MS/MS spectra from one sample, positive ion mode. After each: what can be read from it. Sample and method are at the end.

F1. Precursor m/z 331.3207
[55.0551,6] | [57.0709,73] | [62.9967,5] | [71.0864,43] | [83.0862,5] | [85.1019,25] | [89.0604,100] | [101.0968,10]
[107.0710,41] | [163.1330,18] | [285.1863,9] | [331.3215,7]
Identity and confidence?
C20H43O3+; most likely C20H42O3 as [M+H]+. No structure assigned. RT = 6.9 min.
Assigned peaks: m/z 55.0551 C4H7+; m/z 57.0709 C4H9+; m/z 71.0864 C5H11+; m/z 83.0862 C6H11+; m/z 85.1019 C6H13+; m/z 101.0968 C6H13O+; m/z 107.0710 C4H11O3+; m/z 163.1330 C8H19O3+ (C12H24 lost); m/z 331.3215 precursor
Possible structures for C20H42O3 [M+H]+ (probability): 0.49 1-[2-(2-butoxyethoxy)ethoxy]dodecane, CCCCCCCCCCCCOCCOCCOCCCC; 0.09 2-(2-hexadecoxyethoxy)ethanol, CCCCCCCCCCCCCCCCOCCOCCO; 0.42 something else

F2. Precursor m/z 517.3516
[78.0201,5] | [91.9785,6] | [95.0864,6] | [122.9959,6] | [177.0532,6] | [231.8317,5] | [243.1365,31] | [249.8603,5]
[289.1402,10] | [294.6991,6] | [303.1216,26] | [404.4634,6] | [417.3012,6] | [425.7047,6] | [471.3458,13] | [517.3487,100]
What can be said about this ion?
Unknown. RT = 6.7 min

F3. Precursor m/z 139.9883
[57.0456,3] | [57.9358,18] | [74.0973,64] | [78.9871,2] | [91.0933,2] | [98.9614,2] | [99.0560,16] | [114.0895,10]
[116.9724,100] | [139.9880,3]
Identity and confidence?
Unassigned. RT = 6.7 min

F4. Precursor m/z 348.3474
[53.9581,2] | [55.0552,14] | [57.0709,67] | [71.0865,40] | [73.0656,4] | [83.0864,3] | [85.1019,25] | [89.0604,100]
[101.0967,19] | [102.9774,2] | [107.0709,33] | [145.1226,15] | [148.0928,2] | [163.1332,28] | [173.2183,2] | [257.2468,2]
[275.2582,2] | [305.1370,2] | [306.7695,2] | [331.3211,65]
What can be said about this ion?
C20H46NO3+; most likely C20H42O3 as [M+NH4]+. No structure assigned. RT = 6.9 min.
Assigned peaks: m/z 55.0552 C4H7+; m/z 57.0709 C4H9+; m/z 71.0865 C5H11+; m/z 85.1019 C6H13+; m/z 101.0967 C6H13O+; m/z 107.0709 C4H11O3+; m/z 145.1226 C8H17O2+; m/z 163.1332 C8H19O3+ (C12H27N lost); m/z 331.3211 C20H43O3+ (NH3 lost)
Possible structures for C20H42O3 [M+NH4]+ (probability): 0.44 1-[2-(2-butoxyethoxy)ethoxy]dodecane, CCCCCCCCCCCCOCCOCCOCCCC; 0.56 something else

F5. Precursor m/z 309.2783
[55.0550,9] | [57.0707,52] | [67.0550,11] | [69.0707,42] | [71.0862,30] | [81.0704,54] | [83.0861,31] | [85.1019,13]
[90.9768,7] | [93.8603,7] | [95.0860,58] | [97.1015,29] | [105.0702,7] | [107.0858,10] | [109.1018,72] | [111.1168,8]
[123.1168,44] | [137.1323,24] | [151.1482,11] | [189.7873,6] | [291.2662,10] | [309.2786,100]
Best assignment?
Composition C20H37O2+; not identified further. RT = 6.6 min.
Assigned peaks: m/z 55.0550 C4H7+; m/z 57.0707 C4H9+; m/z 67.0550 C5H7+; m/z 69.0707 C5H9+; m/z 71.0862 C5H11+; m/z 81.0704 C6H9+; m/z 83.0861 C6H11+; m/z 85.1019 C6H13+; m/z 95.0860 C7H11+; m/z 97.1015 C7H13+; m/z 105.0702 C8H9+; m/z 107.0858 C8H11+; m/z 109.1018 C8H13+; m/z 111.1168 C8H15+ (C12H22O2 lost); m/z 123.1168 C9H15+ (C11H22O2 lost); m/z 137.1323 C10H17+ (C10H20O2 lost); m/z 151.1482 C11H19+ (C9H18O2 lost); m/z 309.2786 precursor

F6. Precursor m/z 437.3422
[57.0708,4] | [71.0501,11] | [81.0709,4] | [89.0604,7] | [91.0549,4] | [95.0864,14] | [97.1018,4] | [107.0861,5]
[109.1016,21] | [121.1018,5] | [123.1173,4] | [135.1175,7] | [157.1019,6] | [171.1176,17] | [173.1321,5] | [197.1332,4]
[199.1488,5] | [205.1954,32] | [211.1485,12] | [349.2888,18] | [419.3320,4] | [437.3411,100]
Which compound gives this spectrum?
Composition C30H45O2+; not identified further. RT = 7.1 min.
Assigned peaks: m/z 57.0708 C4H9+; m/z 71.0501 C4H7O+; m/z 81.0709 C6H9+; m/z 91.0549 C7H7+; m/z 95.0864 C7H11+; m/z 97.1018 C7H13+; m/z 107.0861 C8H11+; m/z 109.1016 C8H13+; m/z 121.1018 C9H13+; m/z 123.1173 C9H15+; m/z 135.1175 C10H15+; m/z 157.1019 C12H13+; m/z 171.1176 C13H15+; m/z 173.1321 C13H17+; m/z 197.1332 C15H17+; m/z 199.1488 C15H19+; m/z 205.1954 C15H25+; m/z 211.1485 C16H19+; m/z 349.2888 C26H37+ (C4H8O2 lost); m/z 419.3320 C30H43O+ (H2O lost); m/z 437.3411 precursor

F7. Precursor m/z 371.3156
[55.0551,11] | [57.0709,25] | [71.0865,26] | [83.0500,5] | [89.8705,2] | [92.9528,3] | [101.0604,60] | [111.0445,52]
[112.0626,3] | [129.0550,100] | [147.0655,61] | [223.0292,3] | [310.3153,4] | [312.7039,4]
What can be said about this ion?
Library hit: Di(2-ethylhexyl) adipate; C22H42O4; [M+H]+; CCCCC(CC)COC(=O)CCCCC(=O)OCC(CC)CCCC. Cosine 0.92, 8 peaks. RT = 6.9 min.
Assigned peaks: m/z 55.0551 C4H7+; m/z 57.0709 C4H9+ from *CCCC; m/z 71.0865 C5H11+; m/z 83.0500 C5H7O+; m/z 101.0604 C5H9O2+; m/z 111.0445 C6H7O2+; m/z 129.0550 C6H9O3+; m/z 147.0655 C6H11O4+

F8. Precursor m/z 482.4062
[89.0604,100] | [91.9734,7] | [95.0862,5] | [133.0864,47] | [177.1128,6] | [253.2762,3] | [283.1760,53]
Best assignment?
C25H56NO7+; most likely C25H52O7 as [M+NH4]+. No structure assigned. Likely class: Organooxygen compounds. RT = 7.0 min.
Assigned peaks: m/z 95.0862 C7H11+; m/z 283.1760 C12H27O7+ (C13H29N lost)
Possible structures for C25H52O7 [M+NH4]+ (probability): 0.28 CCCCCCCCCCCCCOCCOCCOCCOCCOCCOCCO; 0.06 CCCCCCCCCCCC(C)OCCOCCOCCOCCOCCOCCO (in silico); 0.66 something else

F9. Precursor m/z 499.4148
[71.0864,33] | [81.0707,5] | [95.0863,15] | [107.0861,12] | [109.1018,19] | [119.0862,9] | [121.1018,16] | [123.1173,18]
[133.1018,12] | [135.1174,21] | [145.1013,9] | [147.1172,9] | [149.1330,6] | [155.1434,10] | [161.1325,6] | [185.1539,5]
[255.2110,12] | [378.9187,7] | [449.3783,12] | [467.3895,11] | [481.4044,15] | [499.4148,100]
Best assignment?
Composition C33H55O3+; not identified further. RT = 7.0 min.
Assigned peaks: m/z 71.0864 C5H11+; m/z 81.0707 C6H9+; m/z 95.0863 C7H11+; m/z 107.0861 C8H11+; m/z 109.1018 C8H13+; m/z 119.0862 C9H11+; m/z 121.1018 C9H13+; m/z 123.1173 C9H15+; m/z 133.1018 C10H13+; m/z 135.1174 C10H15+; m/z 145.1013 C11H13+; m/z 147.1172 C11H15+; m/z 149.1330 C11H17+; m/z 155.1434 C10H19O+; m/z 161.1325 C12H17+; m/z 185.1539 C11H21O2+; m/z 255.2110 C19H27+; m/z 449.3783 C32H49O+ (CH6O2 lost); m/z 467.3895 C32H51O2+ (CH4O lost); m/z 481.4044 C33H53O2+ (H2O lost); m/z 499.4148 precursor

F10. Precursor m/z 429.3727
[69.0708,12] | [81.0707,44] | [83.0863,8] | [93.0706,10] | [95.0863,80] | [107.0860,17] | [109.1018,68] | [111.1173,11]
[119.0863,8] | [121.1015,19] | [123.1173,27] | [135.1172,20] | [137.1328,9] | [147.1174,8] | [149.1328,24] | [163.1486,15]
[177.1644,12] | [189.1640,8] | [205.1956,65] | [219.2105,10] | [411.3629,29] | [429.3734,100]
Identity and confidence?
Composition C29H49O2+; not identified further. RT = 7.1 min.
Assigned peaks: m/z 69.0708 C5H9+; m/z 81.0707 C6H9+; m/z 83.0863 C6H11+; m/z 93.0706 C7H9+; m/z 95.0863 C7H11+; m/z 107.0860 C8H11+; m/z 109.1018 C8H13+; m/z 111.1173 C8H15+; m/z 119.0863 C9H11+; m/z 121.1015 C9H13+; m/z 123.1173 C9H15+; m/z 135.1172 C10H15+; m/z 137.1328 C10H17+; m/z 147.1174 C11H15+; m/z 149.1328 C11H17+; m/z 163.1486 C12H19+; m/z 177.1644 C13H21+; m/z 189.1640 C14H21+; m/z 205.1956 C15H25+; m/z 219.2105 C16H27+; m/z 411.3629 C29H47O+ (H2O lost); m/z 429.3734 precursor

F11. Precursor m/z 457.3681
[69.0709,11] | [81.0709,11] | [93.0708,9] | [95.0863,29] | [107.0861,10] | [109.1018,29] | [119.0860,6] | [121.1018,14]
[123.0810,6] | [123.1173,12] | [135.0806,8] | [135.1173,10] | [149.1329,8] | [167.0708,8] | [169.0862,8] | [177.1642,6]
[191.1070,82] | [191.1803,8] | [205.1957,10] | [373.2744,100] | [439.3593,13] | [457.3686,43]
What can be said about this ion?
Composition C30H49O3+; not identified further. RT = 7.0 min.
Assigned peaks: m/z 69.0709 C5H9+; m/z 81.0709 C6H9+; m/z 93.0708 C7H9+; m/z 95.0863 C7H11+; m/z 107.0861 C8H11+; m/z 109.1018 C8H13+; m/z 119.0860 C9H11+; m/z 121.1018 C9H13+; m/z 123.0810 C8H11O+; m/z 123.1173 C9H15+; m/z 135.0806 C9H11O+; m/z 135.1173 C10H15+; m/z 149.1329 C11H17+; m/z 167.0708 C9H11O3+; m/z 169.0862 C9H13O3+; m/z 177.1642 C13H21+; m/z 191.1070 C12H15O2+; m/z 191.1803 C14H23+; m/z 205.1957 C15H25+; m/z 373.2744 C24H37O3+ (C6H12 lost); m/z 439.3593 C30H47O2+ (H2O lost); m/z 457.3686 precursor

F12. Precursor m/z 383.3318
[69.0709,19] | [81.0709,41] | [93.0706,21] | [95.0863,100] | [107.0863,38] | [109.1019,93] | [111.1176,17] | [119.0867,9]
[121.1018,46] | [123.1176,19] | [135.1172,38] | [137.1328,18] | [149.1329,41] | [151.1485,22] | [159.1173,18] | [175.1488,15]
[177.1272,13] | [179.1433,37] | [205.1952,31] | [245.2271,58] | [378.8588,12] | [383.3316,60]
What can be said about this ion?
Composition C27H43O+; not identified further. Another ion of the same compound would help confirm this. RT = 7.0 min.
Assigned peaks: m/z 69.0709 C5H9+; m/z 81.0709 C6H9+; m/z 93.0706 C7H9+; m/z 95.0863 C7H11+; m/z 107.0863 C8H11+; m/z 109.1019 C8H13+; m/z 111.1176 C8H15+; m/z 119.0867 C9H11+; m/z 121.1018 C9H13+; m/z 123.1176 C9H15+; m/z 135.1172 C10H15+; m/z 137.1328 C10H17+; m/z 149.1329 C11H17+; m/z 151.1485 C11H19+; m/z 159.1173 C12H15+; m/z 175.1488 C13H19+; m/z 177.1272 C12H17O+; m/z 179.1433 C12H19O+; m/z 205.1952 C15H25+ (C12H18O lost); m/z 245.2271 C18H29+ (C9H14O lost); m/z 383.3316 precursor

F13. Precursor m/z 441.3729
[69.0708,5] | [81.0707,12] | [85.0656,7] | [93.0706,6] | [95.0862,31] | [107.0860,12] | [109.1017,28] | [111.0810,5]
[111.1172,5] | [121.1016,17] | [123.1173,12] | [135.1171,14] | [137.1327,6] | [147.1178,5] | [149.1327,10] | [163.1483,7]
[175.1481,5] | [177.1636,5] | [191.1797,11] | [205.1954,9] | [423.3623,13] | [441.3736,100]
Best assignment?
Composition C30H49O2+; not identified further. RT = 6.9 min.
Assigned peaks: m/z 69.0708 C5H9+; m/z 81.0707 C6H9+; m/z 85.0656 C5H9O+; m/z 93.0706 C7H9+; m/z 95.0862 C7H11+; m/z 107.0860 C8H11+; m/z 109.1017 C8H13+; m/z 111.0810 C7H11O+; m/z 111.1172 C8H15+; m/z 121.1016 C9H13+; m/z 123.1173 C9H15+; m/z 135.1171 C10H15+; m/z 137.1327 C10H17+; m/z 147.1178 C11H15+; m/z 149.1327 C11H17+; m/z 163.1483 C12H19+; m/z 175.1481 C13H19+; m/z 177.1636 C13H21+; m/z 191.1797 C14H23+; m/z 205.1954 C15H25+; m/z 423.3623 C30H47O+ (H2O lost); m/z 441.3736 precursor
Possible structures for C30H48O2 [M+H]+ (probability): 0.08 allobetulone, CC1(C)CCC23CCC4(C)C(CCC5C6(C)CCC(=O)C(C)(C)C6CCC54C)C2C1OC3; 0.04 Betulinaldehyde, C=C(C)C1CCC2(C=O)CCC3(C)C(CCC4C5(C)CCC(O)C(C)(C)C5CCC43C)C12; 0.04 CC1(C)CCC23CCC4(C)C(CCC5C6(C)C(=O)CCC(C)(C)C6CCC54C)C2C1OC3; 0.03 C=C(C=O)C1CCC2(C)CCC3(C)C(CCC4C5(C)CCC(O)C(C)(C)C5CCC43C)C12; 0.81 something else

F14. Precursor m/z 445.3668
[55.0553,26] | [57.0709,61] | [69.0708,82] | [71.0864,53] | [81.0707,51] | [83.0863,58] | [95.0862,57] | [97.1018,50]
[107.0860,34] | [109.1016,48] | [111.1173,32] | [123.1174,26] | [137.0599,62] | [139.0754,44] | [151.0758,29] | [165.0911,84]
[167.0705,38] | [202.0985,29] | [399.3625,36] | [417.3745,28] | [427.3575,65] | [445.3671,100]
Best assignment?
Composition C29H49O3+; not identified further. RT = 7.2 min.
Assigned peaks: m/z 55.0553 C4H7+; m/z 57.0709 C4H9+; m/z 69.0708 C5H9+; m/z 71.0864 C5H11+; m/z 81.0707 C6H9+; m/z 83.0863 C6H11+; m/z 95.0862 C7H11+; m/z 97.1018 C7H13+; m/z 107.0860 C8H11+; m/z 109.1016 C8H13+; m/z 111.1173 C8H15+; m/z 123.1174 C9H15+; m/z 137.0599 C8H9O2+; m/z 139.0754 C8H11O2+; m/z 151.0758 C9H11O2+; m/z 165.0911 C10H13O2+; m/z 167.0705 C9H11O3+; m/z 202.0985 C13H14O2+•; m/z 399.3625 C28H47O+ (CH2O2 lost); m/z 417.3745 C28H49O2+ (CO lost); m/z 427.3575 C29H47O2+ (H2O lost); m/z 445.3671 precursor
Possible structures (probability): 0.08 CC(=O)C12OC(C)(CCCC(C)CCCC(C)CCCC(C)C)CCC1(O)C(=O)C(C)=C2C as [M+H-H2O]+; 0.06 Alpha-Tocospiro A, CC(=O)C1(O)C(C)=C(C)C(=O)C12CCC(C)(CCCC(C)CCCC(C)CCCC(C)C)O2 as [M+H-H2O]+; 0.05 CC(=CCC1=C(C)C(=O)C2(C)OC2(C)C1=O)CCCC(C)CCCC(C)CCCC(C)C as [M+H]+; 0.04 CC1=C(C)C(=O)C2(CCC(C)(O)CCCC(C)CCCC(C)CCCC(C)C)OC2(C)C1=O as [M+H-H2O]+; 0.77 something else

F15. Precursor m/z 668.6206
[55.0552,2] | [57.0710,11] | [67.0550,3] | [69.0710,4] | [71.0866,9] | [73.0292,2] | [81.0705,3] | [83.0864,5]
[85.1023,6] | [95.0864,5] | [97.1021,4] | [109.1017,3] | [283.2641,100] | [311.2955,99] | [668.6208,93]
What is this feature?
Tentative composition C41H82NO5+. RT = 6.9 min.
Assigned peaks: m/z 57.0710 C4H9+; m/z 71.0866 C5H11+; m/z 83.0864 C6H11+; m/z 85.1023 C6H13+; m/z 95.0864 C7H11+; m/z 283.2641 C18H35O2+; m/z 311.2955 C20H39O2+; m/z 668.6208 precursor

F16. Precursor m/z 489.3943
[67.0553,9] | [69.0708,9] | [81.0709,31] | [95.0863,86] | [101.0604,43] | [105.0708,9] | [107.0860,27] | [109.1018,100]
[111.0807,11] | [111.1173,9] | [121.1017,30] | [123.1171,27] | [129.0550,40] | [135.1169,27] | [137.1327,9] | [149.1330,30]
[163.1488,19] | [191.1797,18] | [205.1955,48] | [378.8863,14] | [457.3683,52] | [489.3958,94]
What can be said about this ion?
Tentative composition C31H53O4+. RT = 7.1 min.
Assigned peaks: m/z 67.0553 C5H7+; m/z 69.0708 C5H9+; m/z 81.0709 C6H9+; m/z 95.0863 C7H11+; m/z 101.0604 C5H9O2+; m/z 105.0708 C8H9+; m/z 107.0860 C8H11+; m/z 109.1018 C8H13+; m/z 111.0807 C7H11O+; m/z 111.1173 C8H15+; m/z 121.1017 C9H13+; m/z 123.1171 C9H15+; m/z 129.0550 C6H9O3+; m/z 135.1169 C10H15+; m/z 137.1327 C10H17+; m/z 149.1330 C11H17+; m/z 163.1488 C12H19+; m/z 191.1797 C14H23+; m/z 205.1955 C15H25+; m/z 457.3683 C30H49O3+ (CH4O lost); m/z 489.3958 precursor

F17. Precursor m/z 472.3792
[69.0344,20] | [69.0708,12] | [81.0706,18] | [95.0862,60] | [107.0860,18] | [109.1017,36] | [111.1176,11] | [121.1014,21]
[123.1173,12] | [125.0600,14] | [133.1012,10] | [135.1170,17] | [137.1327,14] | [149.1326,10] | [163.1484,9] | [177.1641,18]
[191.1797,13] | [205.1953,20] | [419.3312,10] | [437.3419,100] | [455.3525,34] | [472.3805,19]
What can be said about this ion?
Composition C30H50NO3+; not identified further. RT = 6.7 min.
Assigned peaks: m/z 69.0344 C4H5O+; m/z 69.0708 C5H9+; m/z 81.0706 C6H9+; m/z 95.0862 C7H11+; m/z 107.0860 C8H11+; m/z 109.1017 C8H13+; m/z 111.1176 C8H15+; m/z 121.1014 C9H13+; m/z 123.1173 C9H15+; m/z 125.0600 C7H9O2+; m/z 133.1012 C10H13+; m/z 135.1170 C10H15+; m/z 137.1327 C10H17+; m/z 149.1326 C11H17+; m/z 163.1484 C12H19+; m/z 177.1641 C13H21+; m/z 191.1797 C14H23+; m/z 205.1953 C15H25+; m/z 419.3312 C30H43O+ (2 H2O + NH3 lost); m/z 437.3419 C30H45O2+ (H2O + NH3 lost); m/z 455.3525 C30H47O3+ (NH3 lost); m/z 472.3805 precursor

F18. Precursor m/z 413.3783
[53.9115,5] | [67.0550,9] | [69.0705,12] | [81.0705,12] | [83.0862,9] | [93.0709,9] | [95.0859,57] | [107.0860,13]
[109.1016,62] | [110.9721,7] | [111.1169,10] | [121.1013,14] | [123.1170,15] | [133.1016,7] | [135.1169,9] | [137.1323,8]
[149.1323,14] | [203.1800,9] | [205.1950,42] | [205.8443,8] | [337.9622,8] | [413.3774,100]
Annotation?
Composition C29H49O+; not identified further. RT = 7.2 min.
Assigned peaks: m/z 67.0550 C5H7+; m/z 69.0705 C5H9+; m/z 81.0705 C6H9+; m/z 83.0862 C6H11+; m/z 93.0709 C7H9+; m/z 95.0859 C7H11+; m/z 107.0860 C8H11+; m/z 109.1016 C8H13+; m/z 111.1169 C8H15+; m/z 121.1013 C9H13+; m/z 123.1170 C9H15+; m/z 133.1016 C10H13+; m/z 135.1169 C10H15+; m/z 137.1323 C10H17+; m/z 149.1323 C11H17+; m/z 203.1800 C15H23+; m/z 205.1950 C15H25+; m/z 413.3774 precursor
Possible structures for C29H48O [M+H]+ (probability): 0.06 4,4-dimethyl-5alpha-cholesta-8,24-dien-3beta-ol, CC(C)=CCCC(C)C1CCC2C3=C(CCC21C)C1(C)CCC(O)C(C)(C)C1CC3; 0.04 CC(C)=CCCC(C)C1CCC2(C)C3=C(CCC12)C1(C)CCC(O)C(C)(C)C1CC3; 0.03 CC1(C)CCC2=C(C1)C1CCC3C4(C)CCC(O)C(C)(C)C4CCC3(C)C1(C)CC2; 0.03 CC1CCC2(C)CCC3(C)C(=CCC4C5(C)CCC(O)C(C)(C)C5CCC43C)C2C1; 0.84 something else

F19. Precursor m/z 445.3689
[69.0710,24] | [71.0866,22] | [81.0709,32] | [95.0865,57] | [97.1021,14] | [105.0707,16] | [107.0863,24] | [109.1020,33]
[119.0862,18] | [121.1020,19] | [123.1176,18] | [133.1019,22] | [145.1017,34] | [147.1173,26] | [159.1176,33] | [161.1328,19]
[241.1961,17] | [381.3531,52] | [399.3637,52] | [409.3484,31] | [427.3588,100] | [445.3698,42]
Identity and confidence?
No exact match. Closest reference: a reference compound, CC(C)CCCC(C)C1CCC2C3CC4OC45CC(O)CCC5(C)C3CCC12C ([M+H]+ 403.3571), shifted by +42.0106 (+C2H2O). Formula C29H48O3, [M+H]+. The scaffold is a hypothesis. RT = 6.9 min.
Assigned peaks: m/z 69.0710 C5H9+; m/z 71.0866 C5H11+; m/z 81.0709 C6H9+; m/z 95.0865 C7H11+; m/z 97.1021 C7H13+; m/z 105.0707 C8H9+; m/z 107.0863 C8H11+; m/z 109.1020 C8H13+; m/z 119.0862 C9H11+; m/z 121.1020 C9H13+; m/z 123.1176 C9H15+; m/z 133.1019 C10H13+; m/z 145.1017 C11H13+; m/z 147.1173 C11H15+; m/z 159.1176 C12H15+; m/z 161.1328 C12H17+; m/z 241.1961 C18H25+; m/z 409.3484 C29H45O+ (2 H2O lost); m/z 427.3588 C29H47O2+ (H2O lost); m/z 445.3698 precursor

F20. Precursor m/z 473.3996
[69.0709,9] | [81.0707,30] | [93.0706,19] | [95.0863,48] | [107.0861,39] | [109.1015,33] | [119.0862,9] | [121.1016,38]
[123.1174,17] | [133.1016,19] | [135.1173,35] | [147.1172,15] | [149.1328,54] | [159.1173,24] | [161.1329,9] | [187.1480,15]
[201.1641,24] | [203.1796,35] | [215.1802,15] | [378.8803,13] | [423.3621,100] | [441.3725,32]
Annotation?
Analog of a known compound (CC(=O)OC(C)(C)C1CCC(C)(C2CCC3(C)C2CCC2C4(C)CCC(=O)C(C)(C)C4CCC23C)O1); mass difference -27.9949, -CO. That gives C31H52O3 ([M+H]+). The link is tentative. RT = 6.6 min.
Assigned peaks: m/z 69.0709 C5H9+; m/z 81.0707 C6H9+; m/z 93.0706 C7H9+; m/z 95.0863 C7H11+; m/z 107.0861 C8H11+; m/z 109.1015 C8H13+; m/z 119.0862 C9H11+; m/z 121.1016 C9H13+; m/z 123.1174 C9H15+; m/z 133.1016 C10H13+; m/z 135.1173 C10H15+; m/z 147.1172 C11H15+; m/z 149.1328 C11H17+; m/z 159.1173 C12H15+; m/z 161.1329 C12H17+; m/z 187.1480 C14H19+; m/z 201.1641 C15H21+; m/z 203.1796 C15H23+; m/z 215.1802 C16H23+; m/z 423.3621 C30H47O+ (CH6O2 lost); m/z 441.3725 C30H49O2+ (CH4O lost)

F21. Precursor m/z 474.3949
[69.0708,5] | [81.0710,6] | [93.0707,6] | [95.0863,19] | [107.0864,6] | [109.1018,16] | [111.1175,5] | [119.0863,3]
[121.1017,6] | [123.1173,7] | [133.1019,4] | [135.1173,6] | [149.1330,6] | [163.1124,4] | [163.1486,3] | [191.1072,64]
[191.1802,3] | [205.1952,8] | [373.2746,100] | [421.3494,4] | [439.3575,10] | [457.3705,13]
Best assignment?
Composition C30H52NO3+; not identified further. RT = 7.0 min.
Assigned peaks: m/z 69.0708 C5H9+; m/z 81.0710 C6H9+; m/z 93.0707 C7H9+; m/z 95.0863 C7H11+; m/z 107.0864 C8H11+; m/z 109.1018 C8H13+; m/z 111.1175 C8H15+; m/z 121.1017 C9H13+; m/z 123.1173 C9H15+; m/z 135.1173 C10H15+; m/z 149.1330 C11H17+; m/z 191.1072 C12H15O2+; m/z 205.1952 C15H25+; m/z 373.2746 C24H37O3+ (C6H15N lost); m/z 439.3575 C30H47O2+ (H2O + NH3 lost); m/z 457.3705 C30H49O3+ (NH3 lost)

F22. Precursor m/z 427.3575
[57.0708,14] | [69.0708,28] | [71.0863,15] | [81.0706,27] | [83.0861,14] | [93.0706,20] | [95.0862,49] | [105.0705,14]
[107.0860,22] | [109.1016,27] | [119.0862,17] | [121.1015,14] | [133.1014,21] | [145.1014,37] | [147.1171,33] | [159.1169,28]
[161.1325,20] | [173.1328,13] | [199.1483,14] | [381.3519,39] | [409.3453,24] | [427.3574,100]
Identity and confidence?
Composition C29H47O2+; not identified further. RT = 6.9 min.
Assigned peaks: m/z 57.0708 C4H9+; m/z 69.0708 C5H9+; m/z 71.0863 C5H11+; m/z 81.0706 C6H9+; m/z 83.0861 C6H11+; m/z 93.0706 C7H9+; m/z 95.0862 C7H11+; m/z 105.0705 C8H9+; m/z 107.0860 C8H11+; m/z 109.1016 C8H13+; m/z 119.0862 C9H11+; m/z 121.1015 C9H13+; m/z 133.1014 C10H13+; m/z 145.1014 C11H13+; m/z 147.1171 C11H15+; m/z 159.1169 C12H15+; m/z 161.1325 C12H17+; m/z 173.1328 C13H17+; m/z 199.1483 C15H19+; m/z 381.3519 C28H45+ (CH2O2 lost); m/z 427.3574 precursor

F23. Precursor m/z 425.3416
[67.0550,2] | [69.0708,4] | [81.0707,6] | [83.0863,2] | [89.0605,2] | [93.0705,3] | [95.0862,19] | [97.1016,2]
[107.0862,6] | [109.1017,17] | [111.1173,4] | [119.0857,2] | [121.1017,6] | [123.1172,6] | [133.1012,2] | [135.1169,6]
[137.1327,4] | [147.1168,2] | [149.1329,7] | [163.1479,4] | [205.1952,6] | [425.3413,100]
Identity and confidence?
Composition C29H45O2+; not identified further. RT = 7.2 min.
Assigned peaks: m/z 67.0550 C5H7+; m/z 69.0708 C5H9+; m/z 81.0707 C6H9+; m/z 83.0863 C6H11+; m/z 93.0705 C7H9+; m/z 95.0862 C7H11+; m/z 97.1016 C7H13+; m/z 107.0862 C8H11+; m/z 109.1017 C8H13+; m/z 111.1173 C8H15+; m/z 119.0857 C9H11+; m/z 121.1017 C9H13+; m/z 123.1172 C9H15+; m/z 133.1012 C10H13+; m/z 135.1169 C10H15+; m/z 137.1327 C10H17+; m/z 147.1168 C11H15+; m/z 149.1329 C11H17+; m/z 163.1479 C12H19+; m/z 205.1952 C15H25+; m/z 425.3413 precursor

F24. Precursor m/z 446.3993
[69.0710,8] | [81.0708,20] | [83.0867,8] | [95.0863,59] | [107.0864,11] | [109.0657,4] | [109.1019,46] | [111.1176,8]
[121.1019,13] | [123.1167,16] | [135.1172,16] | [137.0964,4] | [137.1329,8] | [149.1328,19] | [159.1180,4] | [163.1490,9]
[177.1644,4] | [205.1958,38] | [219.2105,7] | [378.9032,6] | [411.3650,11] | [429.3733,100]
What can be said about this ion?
Composition C29H52NO2+; not identified further. RT = 7.1 min.
Assigned peaks: m/z 69.0710 C5H9+; m/z 81.0708 C6H9+; m/z 83.0867 C6H11+; m/z 95.0863 C7H11+; m/z 107.0864 C8H11+; m/z 109.0657 C7H9O+; m/z 109.1019 C8H13+; m/z 111.1176 C8H15+; m/z 121.1019 C9H13+; m/z 123.1167 C9H15+; m/z 135.1172 C10H15+; m/z 137.1329 C10H17+; m/z 149.1328 C11H17+; m/z 159.1180 C12H15+; m/z 163.1490 C12H19+; m/z 177.1644 C13H21+; m/z 205.1958 C15H25+; m/z 219.2105 C16H27+; m/z 411.3650 C29H47O+ (H2O + NH3 lost); m/z 429.3733 C29H49O2+ (NH3 lost)

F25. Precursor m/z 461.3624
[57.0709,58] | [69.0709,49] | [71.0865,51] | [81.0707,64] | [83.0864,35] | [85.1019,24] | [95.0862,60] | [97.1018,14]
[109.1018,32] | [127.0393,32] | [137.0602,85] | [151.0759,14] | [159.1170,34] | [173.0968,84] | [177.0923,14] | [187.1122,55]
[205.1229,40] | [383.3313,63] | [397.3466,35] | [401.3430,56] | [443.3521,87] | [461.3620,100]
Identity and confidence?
Composition C29H49O4+; not identified further. RT = 7.2 min.
Assigned peaks: m/z 57.0709 C4H9+; m/z 69.0709 C5H9+; m/z 71.0865 C5H11+; m/z 81.0707 C6H9+; m/z 83.0864 C6H11+; m/z 85.1019 C6H13+; m/z 95.0862 C7H11+; m/z 97.1018 C7H13+; m/z 109.1018 C8H13+; m/z 127.0393 C6H7O3+; m/z 137.0602 C8H9O2+; m/z 151.0759 C9H11O2+; m/z 159.1170 C12H15+; m/z 173.0968 C12H13O+; m/z 177.0923 C11H13O2+; m/z 187.1122 C13H15O+; m/z 205.1229 C13H17O2+; m/z 383.3313 C27H43O+ (C2H6O3 lost); m/z 397.3466 C28H45O+ (CH2O2 + H2O lost); m/z 401.3430 C27H45O2+ (C2H4O2 lost); m/z 443.3521 C29H47O3+ (H2O lost); m/z 461.3620 precursor

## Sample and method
Species: Euonymus indicus
Acquired on: Q Exactive
Method: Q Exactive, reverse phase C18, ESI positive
Extract: ethyl acetate (100%)
Material: leaves
Project: sdiv ecometabolomics toydataset
